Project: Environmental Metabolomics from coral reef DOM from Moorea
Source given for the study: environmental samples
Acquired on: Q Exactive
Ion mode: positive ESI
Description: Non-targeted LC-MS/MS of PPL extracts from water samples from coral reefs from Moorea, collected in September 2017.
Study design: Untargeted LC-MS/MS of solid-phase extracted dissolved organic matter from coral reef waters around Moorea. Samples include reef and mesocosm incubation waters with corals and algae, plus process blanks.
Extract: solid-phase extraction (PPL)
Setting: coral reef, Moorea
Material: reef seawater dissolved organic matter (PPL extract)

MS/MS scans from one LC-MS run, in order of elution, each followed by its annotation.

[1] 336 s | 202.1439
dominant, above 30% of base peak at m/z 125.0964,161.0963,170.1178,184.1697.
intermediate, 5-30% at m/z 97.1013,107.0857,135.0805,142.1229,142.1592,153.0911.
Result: The ion is C10H20NO3+.
Peak formulas, by exact mass: 170.1178 C9H16NO2+ (CH4O lost); 153.0911 C9H13O2+ (CH7NO lost); 142.1229 C8H16NO+ (C2H4O2 lost); 135.0805 C9H11O+ (CH9NO2 lost); 125.0964 C8H13O+ (C2H7NO2 lost); 107.0857 C8H11+ (C2H9NO3 lost); 97.1013 C7H13+ (C3H7NO3 lost)

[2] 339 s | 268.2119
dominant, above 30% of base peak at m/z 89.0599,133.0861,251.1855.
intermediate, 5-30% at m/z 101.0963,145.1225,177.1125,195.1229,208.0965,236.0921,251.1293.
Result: C12H26O5, seen as [M+NH4]+; assigned to Tetraethyleneglycol monobutyl ether, CCCCOCCOCCOCCOCCO. Class: Organooxygen compounds.
Peak formulas, by exact mass: 251.1855 C12H27O5+ (NH3 lost); 195.1229 C8H19O5+ (piece *OCCOCCOCCOCCO); 145.1225 C8H17O2+ (piece *CCOCCOCCCC); 133.0861 C6H13O3+ (piece *CCOCCOCCO); 101.0963 C6H13O+ (piece *CCOCCCC); 89.0599 C4H9O2+ (piece *CCOCCO)
Ranked candidates for C12H26O5 [M+NH4]+: Tetraethyleneglycol monobutyl ether, CCCCOCCOCCOCCOCCO: 0.90; something else: 0.10

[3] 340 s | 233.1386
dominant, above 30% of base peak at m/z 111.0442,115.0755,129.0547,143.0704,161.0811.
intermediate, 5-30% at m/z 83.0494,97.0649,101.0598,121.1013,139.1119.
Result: Likely formula C11H20O5 ([M+H]+, ion C11H21O5+).
Peak formulas, by exact mass: 161.0811 C7H13O4+ (C4H8O lost); 143.0704 C7H11O3+ (C4H10O2 lost); 139.1119 C9H15O+ (C2H6O4 lost); 129.0547 C6H9O3+ (C5H12O2 lost); 121.1013 C9H13+ (C2H8O5 lost); 115.0755 C6H11O2+ (C5H10O3 lost); 111.0442 C6H7O2+ (C5H14O3 lost); 101.0598 C5H9O2+ (C6H12O3 lost); 97.0649 C6H9O+ (C5H12O4 lost); 83.0494 C5H7O+ (C6H14O4 lost)
Ranked candidates for C11H20O5 [M+H]+: 6-O-(4-hydroxybutyl) 1-O-methyl hexanedioate, COC(=O)CCCCC(=O)OCCCCO: 0.24; 7-(4-hydroxybutoxy)-7-oxoheptanoic acid, O=C(O)CCCCCC(=O)OCCCCO: 0.16; neopentyl glycol adipate, CC(C)(CO)COC(=O)CCCCC(=O)O: 0.03; something else: 0.57

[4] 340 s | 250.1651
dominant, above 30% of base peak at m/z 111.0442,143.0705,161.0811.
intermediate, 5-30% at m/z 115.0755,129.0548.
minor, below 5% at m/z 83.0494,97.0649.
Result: Likely formula C11H20O5 ([M+NH4]+, ion C11H24NO5+).
Peak formulas, by exact mass: 161.0811 C7H13O4+ (C4H11NO lost); 129.0548 C6H9O3+ (C5H15NO2 lost); 115.0755 C6H11O2+ (C5H13NO3 lost); 111.0442 C6H7O2+ (C5H17NO3 lost)
Ranked candidates for C11H20O5 [M+NH4]+: 7-(4-hydroxybutoxy)-7-oxoheptanoic acid, O=C(O)CCCCCC(=O)OCCCCO: 0.11; 6-O-(4-hydroxybutyl) 1-O-methyl hexanedioate, COC(=O)CCCCC(=O)OCCCCO: 0.08; something else: 0.81

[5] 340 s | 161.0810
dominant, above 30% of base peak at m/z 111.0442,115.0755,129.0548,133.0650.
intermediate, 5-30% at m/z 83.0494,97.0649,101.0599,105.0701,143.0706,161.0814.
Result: The ion is C7H13O4+. May be an in-source fragment.
Peak formulas, by exact mass: 161.0814 C7H13O4+ (precursor); 143.0706 C7H11O3+ (H2O lost); 129.0548 C6H9O3+ (CH4O lost); 115.0755 C6H11O2+ (CH2O2 lost); 111.0442 C6H7O2+ (CH6O2 lost); 101.0599 C5H9O2+ (C2H4O2 lost); 97.0649 C6H9O+ (CH2O2 + H2O lost); 83.0494 C5H7O+ (C2H6O3 lost)
